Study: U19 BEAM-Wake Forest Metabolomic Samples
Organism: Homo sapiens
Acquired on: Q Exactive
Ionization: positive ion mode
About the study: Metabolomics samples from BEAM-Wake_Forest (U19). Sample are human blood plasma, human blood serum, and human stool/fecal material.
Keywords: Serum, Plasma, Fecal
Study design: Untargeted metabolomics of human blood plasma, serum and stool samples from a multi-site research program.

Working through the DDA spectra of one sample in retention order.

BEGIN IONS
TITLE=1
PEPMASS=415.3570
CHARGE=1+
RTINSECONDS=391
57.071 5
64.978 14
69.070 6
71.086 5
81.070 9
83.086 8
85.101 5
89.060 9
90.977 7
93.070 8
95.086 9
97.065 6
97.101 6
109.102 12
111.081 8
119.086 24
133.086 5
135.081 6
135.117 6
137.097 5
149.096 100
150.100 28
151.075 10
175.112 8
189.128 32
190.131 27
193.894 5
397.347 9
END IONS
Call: The ion is C28H47O2+.
Peak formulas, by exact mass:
- 397.347: C28H45O+ loss of H2O
- 189.128: C13H17O+
- 175.112: C12H15O+
- 151.075: C9H11O2+
- 149.096: C10H13O+
- 137.097: C9H13O+
- 135.117: C10H15+
- 135.081: C9H11O+
- 119.086: C9H11+
- 111.081: C7H11O+
- 109.102: C8H13+
- 97.101: C7H13+
- 97.065: C6H9O+
- 95.086: C7H11+
- 93.070: C7H9+
- 85.101: C6H13+
- 83.086: C6H11+
- 81.070: C6H9+
- 71.086: C5H11+
- 69.070: C5H9+
- 57.071: C4H9+

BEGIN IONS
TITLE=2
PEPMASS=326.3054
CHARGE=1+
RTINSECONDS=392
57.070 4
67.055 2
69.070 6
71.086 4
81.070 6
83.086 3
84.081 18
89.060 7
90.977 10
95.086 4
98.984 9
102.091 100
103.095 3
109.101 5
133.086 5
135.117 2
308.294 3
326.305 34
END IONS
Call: The ion is C20H40NO2+.
Peak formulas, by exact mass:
- 326.305: C20H40NO2+ precursor
- 109.101: C8H13+
- 102.091: C5H12NO+
- 84.081: C5H10N+
- 81.070: C6H9+
- 69.070: C5H9+

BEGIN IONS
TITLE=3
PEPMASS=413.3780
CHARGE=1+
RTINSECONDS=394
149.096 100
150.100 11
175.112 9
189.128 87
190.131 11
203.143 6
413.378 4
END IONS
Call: The ion is C29H49O+. Likely class: Prenol lipids.
Peak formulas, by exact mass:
- 413.378: C29H49O+ precursor
- 203.143: C14H19O+
- 189.128: C13H17O+
- 175.112: C12H15O+
- 149.096: C10H13O+

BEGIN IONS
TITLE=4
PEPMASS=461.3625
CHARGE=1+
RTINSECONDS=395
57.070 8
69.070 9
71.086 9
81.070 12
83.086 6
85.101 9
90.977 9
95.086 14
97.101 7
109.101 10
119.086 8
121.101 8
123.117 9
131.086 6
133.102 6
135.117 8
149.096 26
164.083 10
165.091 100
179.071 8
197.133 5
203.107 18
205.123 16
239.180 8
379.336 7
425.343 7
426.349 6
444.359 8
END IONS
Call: The ion is C29H49O4+. Likely class: Prenol lipids.
Peak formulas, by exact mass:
- 425.343: C29H45O2+ loss of 2 H2O
- 379.336: C28H43+ loss of CH6O4
- 239.180: C18H23+
- 205.123: C13H17O2+
- 203.107: C13H15O2+
- 197.133: C15H17+
- 179.071: C10H11O3+
- 165.091: C10H13O2+
- 149.096: C10H13O+
- 135.117: C10H15+
- 133.102: C10H13+
- 131.086: C10H11+
- 123.117: C9H15+
- 121.101: C9H13+
- 119.086: C9H11+
- 109.101: C8H13+
- 97.101: C7H13+
- 95.086: C7H11+
- 85.101: C6H13+
- 83.086: C6H11+
- 81.070: C6H9+
- 71.086: C5H11+
- 69.070: C5H9+
- 57.070: C4H9+

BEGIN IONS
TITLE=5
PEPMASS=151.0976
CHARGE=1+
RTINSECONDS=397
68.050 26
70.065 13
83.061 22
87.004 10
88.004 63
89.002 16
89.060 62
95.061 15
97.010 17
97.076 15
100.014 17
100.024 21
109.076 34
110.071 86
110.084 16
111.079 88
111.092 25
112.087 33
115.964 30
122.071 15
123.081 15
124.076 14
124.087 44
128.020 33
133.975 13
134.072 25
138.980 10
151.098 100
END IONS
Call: The ion is C7H11N4+.
Peak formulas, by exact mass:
- 151.098: C7H11N4+ precursor
- 134.072: C7H8N3+ loss of NH3
- 124.087: C6H10N3+ loss of HCN
- 122.071: C6H8N3+ loss of CH3N
- 112.087: C5H10N3+ loss of C2HN
- 111.092: C6H11N2+ loss of CN2
- 110.071: C5H8N3+ loss of C2H3N
- 109.076: C6H9N2+ loss of CH2N2
- 97.076: C5H9N2+ loss of C2H2N2
- 95.061: C5H7N2+ loss of C2H4N2
- 83.061: C4H7N2+ loss of C3H4N2
- 70.065: C4H8N+ loss of C3H3N3
- 68.050: C4H6N+ loss of C3H5N3

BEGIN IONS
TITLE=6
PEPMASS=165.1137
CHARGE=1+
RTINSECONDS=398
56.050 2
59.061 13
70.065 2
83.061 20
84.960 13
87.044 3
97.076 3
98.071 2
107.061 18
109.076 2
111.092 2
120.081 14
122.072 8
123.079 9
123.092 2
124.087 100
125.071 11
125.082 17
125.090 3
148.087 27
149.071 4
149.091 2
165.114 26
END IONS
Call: The ion is C8H13N4+.
Peak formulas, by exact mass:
- 165.114: C8H13N4+ precursor
- 148.087: C8H10N3+ loss of NH3
- 125.082: C5H9N4+ loss of C3H4
- 124.087: C6H10N3+ loss of C2H3N
- 122.072: C6H8N3+ loss of C2H5N
- 107.061: C6H7N2+ loss of C2H6N2
- 83.061: C4H7N2+ loss of C4H6N2
- 59.061: C2H7N2+

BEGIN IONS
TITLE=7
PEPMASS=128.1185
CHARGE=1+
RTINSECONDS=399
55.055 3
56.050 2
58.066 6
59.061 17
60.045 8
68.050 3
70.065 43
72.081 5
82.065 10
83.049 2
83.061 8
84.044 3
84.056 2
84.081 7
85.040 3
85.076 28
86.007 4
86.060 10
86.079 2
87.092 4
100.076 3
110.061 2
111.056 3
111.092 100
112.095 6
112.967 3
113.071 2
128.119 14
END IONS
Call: The ion is C6H14N3+.
Candidates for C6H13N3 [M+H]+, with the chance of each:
- 10% 2-(2-methyl-4,5-dihydroimidazol-1-yl)ethanamine, CC1=NCCN1CCN
- 90% other
Peak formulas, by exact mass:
- 128.119: C6H14N3+ precursor
- 111.092: C6H11N2+ loss of NH3
- 87.092: C4H11N2+ loss of C2H3N
- 85.076: C4H9N2+ loss of C2H5N
- 84.081: C5H10N+ loss of CH4N2
- 83.061: C4H7N2+ loss of C2H7N
- 82.065: C5H8N+ loss of CH6N2
- 72.081: C4H10N+ loss of C2H4N2
- 70.065: C4H8N+ loss of C2H6N2
- 59.061: C2H7N2+ loss of C4H7N
- 58.066: C3H8N+ loss of C3H6N2

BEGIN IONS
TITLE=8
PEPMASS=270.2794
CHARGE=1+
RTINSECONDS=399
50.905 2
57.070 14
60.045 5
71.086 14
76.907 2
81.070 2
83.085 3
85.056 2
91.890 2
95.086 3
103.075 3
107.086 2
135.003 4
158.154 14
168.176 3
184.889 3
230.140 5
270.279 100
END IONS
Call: Ion C17H36NO+, likely [M+H]+ of C17H35NO; structure open.
Candidates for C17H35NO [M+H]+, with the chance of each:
- 14% N-octylnonanamide, CCCCCCCCNC(=O)CCCCCCCC
- 12% N,N-bis(2-ethylhexyl)formamide, CCCCC(CC)CN(C=O)CC(CC)CCCC
- 4% N,N-dioctylformamide, CCCCCCCCN(C=O)CCCCCCCC
- 4% 7-methyl-N-octyloctanamide, CCCCCCCCNC(=O)CCCCCC(C)C
- 66% other
Peak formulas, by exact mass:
- 270.279: C17H36NO+ precursor
- 168.176: C11H22N+
- 158.154: C9H20NO+
- 107.086: C8H11+
- 95.086: C7H11+
- 83.085: C6H11+
- 81.070: C6H9+
- 71.086: C5H11+
- 60.045: C2H6NO+
- 57.070: C4H9+

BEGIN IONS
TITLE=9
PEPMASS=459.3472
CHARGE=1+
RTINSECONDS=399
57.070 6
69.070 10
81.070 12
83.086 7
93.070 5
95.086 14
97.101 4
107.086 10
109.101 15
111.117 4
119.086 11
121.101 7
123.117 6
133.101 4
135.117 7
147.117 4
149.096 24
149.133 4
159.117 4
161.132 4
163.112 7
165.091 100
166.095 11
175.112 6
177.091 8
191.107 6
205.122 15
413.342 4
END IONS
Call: The ion is C29H47O4+.
Peak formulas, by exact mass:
- 413.342: C28H45O2+ loss of CH2O2
- 205.122: C13H17O2+
- 191.107: C12H15O2+
- 177.091: C11H13O2+
- 175.112: C12H15O+
- 165.091: C10H13O2+
- 163.112: C11H15O+
- 161.132: C12H17+
- 159.117: C12H15+
- 149.133: C11H17+
- 149.096: C10H13O+
- 147.117: C11H15+
- 135.117: C10H15+
- 133.101: C10H13+
- 123.117: C9H15+
- 121.101: C9H13+
- 119.086: C9H11+
- 111.117: C8H15+
- 109.101: C8H13+
- 107.086: C8H11+
- 97.101: C7H13+
- 95.086: C7H11+
- 93.070: C7H9+
- 83.086: C6H11+
- 81.070: C6H9+
- 69.070: C5H9+
- 57.070: C4H9+

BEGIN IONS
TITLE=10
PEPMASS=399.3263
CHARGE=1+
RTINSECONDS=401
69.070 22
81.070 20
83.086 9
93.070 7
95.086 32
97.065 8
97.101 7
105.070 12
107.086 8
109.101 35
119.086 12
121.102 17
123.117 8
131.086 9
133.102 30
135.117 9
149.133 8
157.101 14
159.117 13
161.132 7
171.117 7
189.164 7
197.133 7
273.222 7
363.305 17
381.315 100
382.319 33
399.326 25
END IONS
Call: The ion is C27H43O2+. Likely class: Steroids and steroid derivatives.
Peak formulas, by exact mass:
- 399.326: C27H43O2+ precursor
- 381.315: C27H41O+ loss of H2O
- 363.305: C27H39+ loss of 2 H2O
- 273.222: C19H29O+
- 197.133: C15H17+
- 189.164: C14H21+
- 171.117: C13H15+
- 161.132: C12H17+
- 159.117: C12H15+
- 157.101: C12H13+
- 149.133: C11H17+
- 135.117: C10H15+
- 133.102: C10H13+
- 131.086: C10H11+
- 123.117: C9H15+
- 121.102: C9H13+
- 119.086: C9H11+
- 109.101: C8H13+
- 107.086: C8H11+
- 105.070: C8H9+
- 97.101: C7H13+
- 97.065: C6H9O+
- 95.086: C7H11+
- 93.070: C7H9+
- 83.086: C6H11+
- 81.070: C6H9+
- 69.070: C5H9+

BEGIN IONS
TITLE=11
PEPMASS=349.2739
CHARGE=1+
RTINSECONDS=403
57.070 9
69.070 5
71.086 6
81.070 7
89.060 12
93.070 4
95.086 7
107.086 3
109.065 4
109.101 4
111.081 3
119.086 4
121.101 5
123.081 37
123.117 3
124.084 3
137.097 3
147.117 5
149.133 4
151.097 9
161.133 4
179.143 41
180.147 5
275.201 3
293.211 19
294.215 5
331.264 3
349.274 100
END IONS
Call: The ion is C22H37O3+.
Peak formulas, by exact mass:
- 349.274: C22H37O3+ precursor
- 331.264: C22H35O2+ loss of H2O
- 293.211: C18H29O3+ loss of C4H8
- 275.201: C18H27O2+ loss of C4H10O
- 179.143: C12H19O+
- 161.133: C12H17+
- 149.133: C11H17+
- 147.117: C11H15+
- 137.097: C9H13O+
- 123.117: C9H15+
- 123.081: C8H11O+
- 121.101: C9H13+
- 119.086: C9H11+
- 111.081: C7H11O+
- 109.101: C8H13+
- 109.065: C7H9O+
- 107.086: C8H11+
- 95.086: C7H11+
- 93.070: C7H9+
- 81.070: C6H9+
- 71.086: C5H11+
- 69.070: C5H9+
- 57.070: C4H9+

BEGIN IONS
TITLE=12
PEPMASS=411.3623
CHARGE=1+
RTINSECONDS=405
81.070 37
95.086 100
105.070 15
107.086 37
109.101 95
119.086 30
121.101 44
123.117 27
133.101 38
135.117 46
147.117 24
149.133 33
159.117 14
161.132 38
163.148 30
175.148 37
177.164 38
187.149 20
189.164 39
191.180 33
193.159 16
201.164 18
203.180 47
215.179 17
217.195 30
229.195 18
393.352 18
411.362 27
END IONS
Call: Level 3: related to the [M+H-H2O]+ ion of Beta-Boswellic acid, CC1CCC2(C)CCC3(C)C(=CCC4C5(C)CCC(O)C(C)(C(=O)O)C5CCC43C)C2C1C, with -CO (-27.9949 Da). Ion formula C29H47O+. The formula is firmer than the structure.
Peak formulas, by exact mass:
- 411.362: C29H47O+ precursor
- 217.195: C16H25+
- 215.179: C16H23+
- 203.180: C15H23+
- 201.164: C15H21+
- 193.159: C13H21O+
- 191.180: C14H23+
- 189.164: C14H21+
- 187.149: C14H19+
- 177.164: C13H21+
- 175.148: C13H19+
- 163.148: C12H19+
- 161.132: C12H17+
- 159.117: C12H15+
- 149.133: C11H17+
- 147.117: C11H15+
- 135.117: C10H15+
- 133.101: C10H13+
- 123.117: C9H15+
- 121.101: C9H13+
- 119.086: C9H11+
- 109.101: C8H13+
- 107.086: C8H11+
- 105.070: C8H9+
- 95.086: C7H11+
- 81.070: C6H9+

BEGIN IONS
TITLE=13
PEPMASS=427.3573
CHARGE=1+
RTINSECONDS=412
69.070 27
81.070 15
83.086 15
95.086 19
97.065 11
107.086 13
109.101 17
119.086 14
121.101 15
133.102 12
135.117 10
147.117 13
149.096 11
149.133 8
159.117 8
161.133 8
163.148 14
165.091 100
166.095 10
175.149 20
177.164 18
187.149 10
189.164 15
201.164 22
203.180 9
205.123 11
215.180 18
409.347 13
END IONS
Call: The ion is C29H47O2+.
Peak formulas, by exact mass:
- 409.347: C29H45O+ loss of H2O
- 215.180: C16H23+
- 205.123: C13H17O2+
- 203.180: C15H23+
- 201.164: C15H21+
- 189.164: C14H21+
- 187.149: C14H19+
- 177.164: C13H21+
- 175.149: C13H19+
- 165.091: C10H13O2+
- 163.148: C12H19+
- 161.133: C12H17+
- 159.117: C12H15+
- 149.133: C11H17+
- 149.096: C10H13O+
- 147.117: C11H15+
- 135.117: C10H15+
- 133.102: C10H13+
- 121.101: C9H13+
- 119.086: C9H11+
- 109.101: C8H13+
- 107.086: C8H11+
- 97.065: C6H9O+
- 95.086: C7H11+
- 83.086: C6H11+
- 81.070: C6H9+
- 69.070: C5H9+

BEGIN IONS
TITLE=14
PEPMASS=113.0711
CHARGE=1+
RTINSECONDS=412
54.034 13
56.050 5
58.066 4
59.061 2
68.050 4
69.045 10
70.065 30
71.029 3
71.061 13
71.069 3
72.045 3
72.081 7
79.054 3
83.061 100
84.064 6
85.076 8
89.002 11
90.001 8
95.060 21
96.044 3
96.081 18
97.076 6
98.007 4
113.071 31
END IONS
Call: Ion C5H9N2O+, likely [M+H]+ of C5H8N2O; structure open.
Peak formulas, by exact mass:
- 113.071: C5H9N2O+ precursor
- 95.060: C5H7N2+ loss of H2O
- 85.076: C4H9N2+ loss of CO
- 83.061: C4H7N2+ loss of CH2O
- 71.061: C3H7N2+ loss of C2H2O
- 70.065: C4H8N+ loss of HNCO
- 69.045: C3H5N2+ loss of C2H4O
- 68.050: C4H6N+ loss of CH3NO
- 56.050: C3H6N+ loss of C2H3NO
- 54.034: C3H4N+ loss of C2H5NO

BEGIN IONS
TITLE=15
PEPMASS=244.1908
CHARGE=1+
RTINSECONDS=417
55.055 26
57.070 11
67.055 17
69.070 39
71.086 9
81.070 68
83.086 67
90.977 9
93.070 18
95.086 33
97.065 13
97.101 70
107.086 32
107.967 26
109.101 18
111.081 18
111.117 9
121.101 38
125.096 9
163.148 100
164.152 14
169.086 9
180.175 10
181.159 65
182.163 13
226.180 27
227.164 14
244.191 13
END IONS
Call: Ion C13H26NO3+, likely [M+H]+ of C13H25NO3; structure open. Likely class: Fatty Acyls.
Candidates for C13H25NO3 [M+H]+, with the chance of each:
- 13% 13-amino-13-oxotridecanoic acid, NC(=O)CCCCCCCCCCCC(=O)O (in silico)
- 87% other
Peak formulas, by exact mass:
- 244.191: C13H26NO3+ precursor
- 227.164: C13H23O3+ loss of NH3
- 226.180: C13H24NO2+ loss of H2O
- 181.159: C12H21O+ loss of CH5NO2
- 180.175: C12H22N+ loss of CH2O2 + H2O
- 163.148: C12H19+ loss of CH7NO3
- 125.096: C8H13O+
- 121.101: C9H13+
- 111.117: C8H15+
- 111.081: C7H11O+
- 109.101: C8H13+
- 107.086: C8H11+
- 97.101: C7H13+
- 97.065: C6H9O+
- 95.086: C7H11+
- 93.070: C7H9+
- 83.086: C6H11+
- 81.070: C6H9+
- 71.086: C5H11+
- 69.070: C5H9+
- 67.055: C5H7+
- 57.070: C4H9+
- 55.055: C4H7+

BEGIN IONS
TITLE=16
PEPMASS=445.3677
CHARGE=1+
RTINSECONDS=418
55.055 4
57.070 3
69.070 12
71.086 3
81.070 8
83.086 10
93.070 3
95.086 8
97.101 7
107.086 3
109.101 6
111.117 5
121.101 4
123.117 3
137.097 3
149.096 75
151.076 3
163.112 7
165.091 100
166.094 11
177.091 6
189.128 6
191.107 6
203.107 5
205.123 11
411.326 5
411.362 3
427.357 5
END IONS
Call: The ion is C29H49O3+.
Peak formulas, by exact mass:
- 427.357: C29H47O2+ loss of H2O
- 411.326: C28H43O2+ loss of CH6O
- 205.123: C13H17O2+
- 203.107: C13H15O2+
- 191.107: C12H15O2+
- 189.128: C13H17O+
- 177.091: C11H13O2+
- 165.091: C10H13O2+
- 163.112: C11H15O+
- 149.096: C10H13O+
- 121.101: C9H13+
- 111.117: C8H15+
- 109.101: C8H13+
- 97.101: C7H13+
- 95.086: C7H11+
- 83.086: C6H11+
- 81.070: C6H9+
- 69.070: C5H9+

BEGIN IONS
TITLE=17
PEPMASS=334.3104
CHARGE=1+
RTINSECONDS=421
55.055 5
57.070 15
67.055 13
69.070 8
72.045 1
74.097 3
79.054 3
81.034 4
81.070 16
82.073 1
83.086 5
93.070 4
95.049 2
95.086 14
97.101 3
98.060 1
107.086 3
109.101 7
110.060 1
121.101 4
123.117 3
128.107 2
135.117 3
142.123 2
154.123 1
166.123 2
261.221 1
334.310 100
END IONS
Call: The ion is C22H40NO+. Likely class: Fatty Acyls.
Peak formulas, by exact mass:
- 334.310: C22H40NO+ precursor
- 261.221: C18H29O+ loss of C4H11N
- 166.123: C10H16NO+
- 154.123: C9H16NO+
- 142.123: C8H16NO+
- 135.117: C10H15+
- 128.107: C7H14NO+
- 123.117: C9H15+
- 121.101: C9H13+
- 110.060: C6H8NO+
- 109.101: C8H13+
- 107.086: C8H11+
- 98.060: C5H8NO+
- 97.101: C7H13+
- 95.086: C7H11+
- 95.049: C6H7O+
- 93.070: C7H9+
- 83.086: C6H11+
- 81.070: C6H9+
- 81.034: C5H5O+
- 79.054: C6H7+
- 74.097: C4H12N+
- 72.045: C3H6NO+
- 69.070: C5H9+
- 67.055: C5H7+
- 57.070: C4H9+
- 55.055: C4H7+

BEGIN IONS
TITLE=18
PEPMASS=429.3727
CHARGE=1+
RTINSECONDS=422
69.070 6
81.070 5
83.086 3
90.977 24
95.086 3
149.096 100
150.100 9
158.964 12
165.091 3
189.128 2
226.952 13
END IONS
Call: The ion is C29H49O2+. Likely class: Prenol lipids.
Candidates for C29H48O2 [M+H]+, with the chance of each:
- 10% CC(=CCCC(C)CCCC1(C)CCc2c(C)c(O)c(C)c(C)c2O1)CCCC(C)C
- 3% Cc1cc(C)c2c(c1C)OC(C)(CCCC(C)CCCC(C)CCCC1(C)CO1)CC2 (in silico)
- 87% other
Peak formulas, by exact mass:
- 149.096: C10H13O+
- 81.070: C6H9+
- 69.070: C5H9+

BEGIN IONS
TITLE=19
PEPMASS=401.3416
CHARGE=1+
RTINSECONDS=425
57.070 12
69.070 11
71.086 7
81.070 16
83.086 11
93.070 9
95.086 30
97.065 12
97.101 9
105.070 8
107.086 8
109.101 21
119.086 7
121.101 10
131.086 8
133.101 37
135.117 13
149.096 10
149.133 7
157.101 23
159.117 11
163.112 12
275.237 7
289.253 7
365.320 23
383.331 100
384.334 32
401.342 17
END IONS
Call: Ion C27H45O2+, likely [M+H]+ of C27H44O2; structure open. Likely class: Steroids and steroid derivatives.
Candidates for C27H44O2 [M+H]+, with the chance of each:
- 5% cholesta-5,7-dien-3beta,25-diol, CC(CCCC(C)(C)O)C1CCC2C3=CC=C4CC(O)CCC4(C)C3CCC21C
- 4% alfacalcidol, C=C1C(=CC=C2CCCC3(C)C2CCC3C(C)CCCC(C)C)CC(O)CC1O
- 4% CC(C)CCCC(C)C1CCC2C3=C(C(=O)CC21C)C1(C)CCC(O)CC1CC3
- 87% other
Peak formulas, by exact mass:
- 401.342: C27H45O2+ precursor
- 383.331: C27H43O+ loss of H2O
- 365.320: C27H41+ loss of 2 H2O
- 289.253: C20H33O+
- 275.237: C19H31O+
- 163.112: C11H15O+
- 159.117: C12H15+
- 157.101: C12H13+
- 149.133: C11H17+
- 149.096: C10H13O+
- 135.117: C10H15+
- 133.101: C10H13+
- 131.086: C10H11+
- 121.101: C9H13+
- 119.086: C9H11+
- 109.101: C8H13+
- 107.086: C8H11+
- 105.070: C8H9+
- 97.101: C7H13+
- 97.065: C6H9O+
- 95.086: C7H11+
- 93.070: C7H9+
- 83.086: C6H11+
- 81.070: C6H9+
- 71.086: C5H11+
- 69.070: C5H9+
- 57.070: C4H9+

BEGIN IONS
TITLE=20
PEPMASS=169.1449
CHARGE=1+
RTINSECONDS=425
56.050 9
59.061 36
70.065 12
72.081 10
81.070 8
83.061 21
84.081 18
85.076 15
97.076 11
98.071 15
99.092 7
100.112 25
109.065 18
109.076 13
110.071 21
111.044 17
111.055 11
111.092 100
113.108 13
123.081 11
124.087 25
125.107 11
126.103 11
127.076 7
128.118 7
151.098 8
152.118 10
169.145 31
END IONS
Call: Ion C8H17N4+, likely [M+H]+ of C8H16N4; structure open.
Peak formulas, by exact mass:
- 169.145: C8H17N4+ precursor
- 152.118: C8H14N3+ loss of NH3
- 128.118: C6H14N3+ loss of C2H3N
- 126.103: C6H12N3+ loss of C2H5N
- 125.107: C7H13N2+ loss of CH4N2
- 124.087: C6H10N3+ loss of C2H7N
- 113.108: C6H13N2+ loss of C2H4N2
- 111.092: C6H11N2+ loss of C2H6N2
- 110.071: C5H8N3+ loss of C3H9N
- 109.076: C6H9N2+ loss of C2H8N2
- 100.112: C6H14N+ loss of C2H3N3
- 99.092: C5H11N2+ loss of C3H6N2
- 98.071: C4H8N3+ loss of C4H9N
- 97.076: C5H9N2+ loss of C3H8N2
- 85.076: C4H9N2+ loss of C4H8N2
- 84.081: C5H10N+ loss of C3H7N3
- 83.061: C4H7N2+ loss of C4H10N2
- 81.070: C6H9+ loss of C2H8N4
- 72.081: C4H10N+ loss of C4H7N3
- 70.065: C4H8N+ loss of C4H9N3
- 59.061: C2H7N2+
- 56.050: C3H6N+

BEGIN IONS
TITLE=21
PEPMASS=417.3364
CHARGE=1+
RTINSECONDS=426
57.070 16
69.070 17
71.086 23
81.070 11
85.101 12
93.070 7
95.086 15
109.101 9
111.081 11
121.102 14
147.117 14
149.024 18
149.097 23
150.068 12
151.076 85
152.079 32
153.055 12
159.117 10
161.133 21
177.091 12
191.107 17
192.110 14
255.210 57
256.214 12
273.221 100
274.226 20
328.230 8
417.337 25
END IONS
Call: [M+H]+ of C27H44O3: Tigogenin, CC1CCC2(OC1)OC1CC3C4CCC5CC(O)CCC5(C)C4CCC3(C)C1C2C, or an isomer much like it.
Candidates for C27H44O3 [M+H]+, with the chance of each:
- 46% Tigogenin, CC1CCC2(OC1)OC1CC3C4CCC5CC(O)CCC5(C)C4CCC3(C)C1C2C
- 15% CC1CCC2(OC1)OC1CC3C4CCC5CCC(O)CC5(C)C4CCC3(C)C1C2C
- 6% CC1CCC2(OC1)OC1CC3C4CCC5CCCCC5(C)C4CCC3(C)C1(O)C2C
- 6% CC1=C(CCC(C)CO)OC2CC3C4CCC5CC(O)CCC5(C)C4CCC3(C)C12
- 27% other
Peak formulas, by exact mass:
- 417.337: C27H45O3+ precursor
- 273.221: C19H29O+
- 255.210: C19H27+
- 191.107: C12H15O2+
- 177.091: C11H13O2+
- 161.133: C12H17+
- 159.117: C12H15+
- 153.055: C8H9O3+
- 151.076: C9H11O2+
- 150.068: C9H10O2+•
- 149.097: C10H13O+
- 149.024: C8H5O3+
- 147.117: C11H15+
- 121.102: C9H13+
- 111.081: C7H11O+
- 109.101: C8H13+
- 95.086: C7H11+
- 93.070: C7H9+
- 85.101: C6H13+
- 81.070: C6H9+
- 71.086: C5H11+
- 69.070: C5H9+
- 57.070: C4H9+

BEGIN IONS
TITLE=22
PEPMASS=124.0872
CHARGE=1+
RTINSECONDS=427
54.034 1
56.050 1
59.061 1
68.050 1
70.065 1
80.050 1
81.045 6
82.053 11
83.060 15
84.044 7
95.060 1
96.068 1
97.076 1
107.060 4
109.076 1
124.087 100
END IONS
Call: The ion is C6H10N3+.
Peak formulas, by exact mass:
- 124.087: C6H10N3+ precursor
- 107.060: C6H7N2+ loss of NH3
- 97.076: C5H9N2+ loss of HCN
- 95.060: C5H7N2+ loss of CH3N
- 83.060: C4H7N2+ loss of C2H3N
- 81.045: C4H5N2+ loss of C2H5N
- 80.050: C5H6N+ loss of CH4N2
- 68.050: C4H6N+ loss of C2H4N2
- 59.061: C2H7N2+ loss of C4H3N
- 56.050: C3H6N+ loss of C3H4N2
- 54.034: C3H4N+ loss of C3H6N2
